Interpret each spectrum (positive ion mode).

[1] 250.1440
Mz 124.0762; i 5; assignment C7H10NO+ | Mz 190.0866; i 3; assignment C11H12NO2+ (loss of C3H8O) | Mz 190.1234; i 4; assignment C12H16NO+ (loss of C2H4O2) | Mz 204.1026; i 5; assignment C12H14NO2+ (loss of C2H6O) | Mz 206.1172; i 3 | Mz 218.1540; i 4 | Mz 232.0968; i 4 | Mz 232.1333; i 5; assignment C14H18NO2+ (loss of H2O) | Mz 232.1535; i 5 | Mz 250.1443; i 100; assignment C14H20NO3+ (precursor)
Interpretation: The ion is C14H20NO3+. Estimated probability 0.98. It comes off at 1.5 min.

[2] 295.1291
Mz 233.1284; i 9; assignment C13H17N2O2+ (loss of CH2O3) | Mz 235.1083; i 8; assignment C12H15N2O3+ (loss of C2H4O2) | Mz 249.1222; i 10 | Mz 250.1074; i 7; assignment C13H16NO4+ (loss of CH3NO) | Mz 259.1065; i 8 | Mz 263.1019; i 7 | Mz 277.0807; i 10 | Mz 277.1184; i 39; assignment C14H17N2O4+ (loss of H2O) | Mz 277.1564; i 9 | Mz 295.1291; i 100; assignment C14H19N2O5+ (precursor)
Interpretation: The ion is C14H19N2O5+. Estimated probability 1.00. It comes off at 1.4 min.

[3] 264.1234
Mz 160.1126; i 2; assignment C11H14N+ | Mz 190.0861; i 3; assignment C11H12NO2+ (loss of C3H6O2) | Mz 204.1026; i 4; assignment C12H14NO2+ (loss of C2H4O2) | Mz 218.1186; i 5; assignment C13H16NO2+ (loss of CH2O2) | Mz 220.1336; i 3; assignment C13H18NO2+ (loss of CO2) | Mz 232.0972; i 2; assignment C13H14NO3+ (loss of CH4O) | Mz 246.1127; i 15; assignment C14H16NO3+ (loss of H2O) | Mz 246.1508; i 3 | Mz 247.1086; i 2 | Mz 264.1236; i 100; assignment C14H18NO4+ (precursor)
Interpretation: The ion is C14H18NO4+. Estimated probability 1.00. It comes off at 1.3 min.

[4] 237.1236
Mz 110.0601; i 4; assignment C6H8NO+ | Mz 125.1073; i 8; assignment C7H13N2+ | Mz 175.1234; i 7; assignment C11H15N2+ (loss of CH2O3) | Mz 177.1027; i 10; assignment C10H13N2O+ (loss of C2H4O2) | Mz 191.1182; i 6; assignment C11H15N2O+ (loss of CH2O2) | Mz 192.1016; i 10; assignment C11H14NO2+ (loss of CH3NO) | Mz 205.0619; i 6 | Mz 219.0773; i 8 | Mz 219.1130; i 19; assignment C12H15N2O2+ (loss of H2O) | Mz 237.1243; i 100; assignment C12H17N2O3+ (precursor)
Interpretation: The ion is C12H17N2O3+. Estimated probability 0.96. It comes off at 1.3 min.

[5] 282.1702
Mz 74.0970; i 13; assignment C4H12N+ | Mz 208.1346; i 5; assignment C12H18NO2+ (loss of C3H6O2) | Mz 218.0826; i 2 | Mz 222.1501; i 4; assignment C13H20NO2+ (loss of C2H4O2) | Mz 236.0928; i 2 | Mz 236.1286; i 3; assignment C13H18NO3+ (loss of C2H6O) | Mz 246.0762; i 2 | Mz 264.0905; i 3 | Mz 264.1250; i 4 | Mz 282.1713; i 100; assignment C15H24NO4+ (precursor)
Interpretation: The ion is C15H24NO4+. Estimated probability 0.99. It comes off at 1.3 min.

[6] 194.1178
Mz 58.0658; i 4; assignment C3H8N+ | Mz 121.0888; i 5; assignment C8H11N+• | Mz 134.0962; i 4; assignment C9H12N+ (loss of C2H4O2) | Mz 135.0444; i 12; assignment C8H7O2+ (loss of C3H9N) | Mz 148.0758; i 3; assignment C9H10NO+ (loss of C2H6O) | Mz 148.1119; i 5; assignment C10H14N+ (loss of CH2O2) | Mz 162.0912; i 6; assignment C10H12NO+ (loss of CH4O) | Mz 166.0860; i 4; assignment C9H12NO2+ (loss of C2H4) | Mz 176.1068; i 20; assignment C11H14NO+ (loss of H2O) | Mz 194.1177; i 100; assignment C11H16NO2+ (precursor)
Interpretation: The ion is C11H16NO2+. Estimated probability 1.00. It comes off at 1.4 min.

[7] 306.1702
Mz 74.0607; i 4; assignment C3H8NO+ | Mz 74.0971; i 3; assignment C4H12N+ | Mz 96.0813; i 6; assignment C6H10N+ | Mz 118.0868; i 5; assignment C5H12NO2+ | Mz 212.1435; i 4; assignment C15H18N+ (loss of C2H6O4) | Mz 274.1448; i 6; assignment C16H20NO3+ (loss of CH4O) | Mz 288.1269; i 4 | Mz 288.1607; i 5; assignment C17H22NO3+ (loss of H2O) | Mz 289.1204; i 3 | Mz 306.1706; i 100; assignment C17H24NO4+ (precursor)
Interpretation: Ion C17H24NO4+, likely [M+H]+ of C17H23NO4; structure open. Estimated probability 0.72. It comes off at 1.4 min.
Structure candidates for C17H23NO4 [M+H]+, most likely first: 0.15 Lunacridine, COc1c(CC(O)C(C)C)c(=O)n(C)c2c(OC)cccc12; 0.03 COCCCCN1C(=O)C(C)(C)c2ccc(C(=O)OC)cc21; 0.82 something else

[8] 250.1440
Mz 124.0759; i 5; assignment C7H10NO+ | Mz 162.0913; i 2; assignment C10H12NO+ (loss of C4H8O2) | Mz 172.1122; i 2; assignment C12H14N+ (loss of C2H6O3) | Mz 176.1072; i 4; assignment C11H14NO+ (loss of C3H6O2) | Mz 190.1234; i 3; assignment C12H16NO+ (loss of C2H4O2) | Mz 204.1016; i 2; assignment C12H14NO2+ (loss of C2H6O) | Mz 206.1176; i 4; assignment C12H16NO2+ (loss of C2H4O) | Mz 232.0972; i 5 | Mz 232.1307; i 5 | Mz 250.1440; i 100; assignment C14H20NO3+ (precursor)
Interpretation: The ion is C14H20NO3+. Estimated probability 0.98. It comes off at 1.4 min.

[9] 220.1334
Mz 84.0445; i 1; assignment C4H6NO+ | Mz 110.0603; i 1; assignment C6H8NO+ | Mz 146.0968; i 3; assignment C10H12N+ (loss of C3H6O2) | Mz 150.0554; i 1; assignment C8H8NO2+ (loss of C5H10) | Mz 160.1115; i 3 | Mz 174.0915; i 10; assignment C11H12NO+ (loss of C2H6O) | Mz 192.1017; i 3; assignment C11H14NO2+ (loss of C2H4) | Mz 202.0861; i 4 | Mz 203.0815; i 2 | Mz 220.1331; i 100; assignment C13H18NO2+ (precursor)
Interpretation: The ion is C13H18NO2+. Estimated probability 1.00. It comes off at 1.5 min.

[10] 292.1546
Mz 74.0971; i 3; assignment C4H12N+ | Mz 84.0811; i 3; assignment C5H10N+ | Mz 88.0402; i 2; assignment C3H6NO2+ | Mz 96.0812; i 3; assignment C6H10N+ | Mz 100.0396; i 3; assignment C4H6NO2+ | Mz 176.1071; i 2; assignment C11H14NO+ | Mz 274.1135; i 4 | Mz 274.1447; i 7; assignment C16H20NO3+ (loss of H2O) | Mz 275.1393; i 3 | Mz 292.1555; i 100; assignment C16H22NO4+ (precursor)
Interpretation: The ion is C16H22NO4+. Estimated probability 0.99. It comes off at 1.4 min.
Structure candidates for C16H21NO4 [M+H]+, most likely first: 0.10 O=C1CC2CC3C(=O)C4(O)N5CCCC13C4(C2)C(O)CC5; 0.90 something else

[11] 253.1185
Mz 124.0756; i 7; assignment C7H10NO+ | Mz 193.0979; i 14; assignment C10H13N2O2+ (loss of C2H4O2) | Mz 207.1128; i 11; assignment C11H15N2O2+ (loss of CH2O2) | Mz 208.0951; i 9 | Mz 211.9019; i 9 | Mz 220.1509; i 11 | Mz 221.0935; i 7; assignment C11H13N2O3+ (loss of CH4O) | Mz 235.1088; i 21; assignment C12H15N2O3+ (loss of H2O) | Mz 235.1439; i 12 | Mz 253.1188; i 100; assignment C12H17N2O4+ (precursor)
Interpretation: The ion is C12H17N2O4+. Estimated probability 0.97. It comes off at 1.3 min.
Structure candidates for C12H16N2O4 [M+H]+, most likely first: 0.19 CN1C(=O)NC(=O)C(C)(C2=CC(O)CCC2)C1=O; 0.06 3-ethyl-2,5-pyrazinedipropanoic acid, CCc1nc(CCC(=O)O)cnc1CCC(=O)O; 0.75 something else

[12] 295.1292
Mz 110.0607; i 6; assignment C6H8NO+ | Mz 217.0977; i 7; assignment C12H13N2O2+ (loss of C2H6O3) | Mz 231.1133; i 7; assignment C13H15N2O2+ (loss of CH2O2 + H2O) | Mz 235.1103; i 7 | Mz 249.1243; i 9; assignment C13H17N2O3+ (loss of CH2O2) | Mz 263.1051; i 8 | Mz 277.0810; i 9 | Mz 277.1185; i 36; assignment C14H17N2O4+ (loss of H2O) | Mz 277.1561; i 9 | Mz 295.1295; i 100; assignment C14H19N2O5+ (precursor)
Interpretation: The ion is C14H19N2O5+. Estimated probability 0.99. It comes off at 1.3 min.

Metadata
Source given for the study: environmental samples
Instrument: Q Exactive HF
Preparation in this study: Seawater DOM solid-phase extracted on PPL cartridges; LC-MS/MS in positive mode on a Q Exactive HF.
Run details: method: LC-MS/MS positive mode, Q Exactive HF; extract: PPL solid-phase extraction; material: seawater dissolved organic matter; setting: ocean cast 43
Title: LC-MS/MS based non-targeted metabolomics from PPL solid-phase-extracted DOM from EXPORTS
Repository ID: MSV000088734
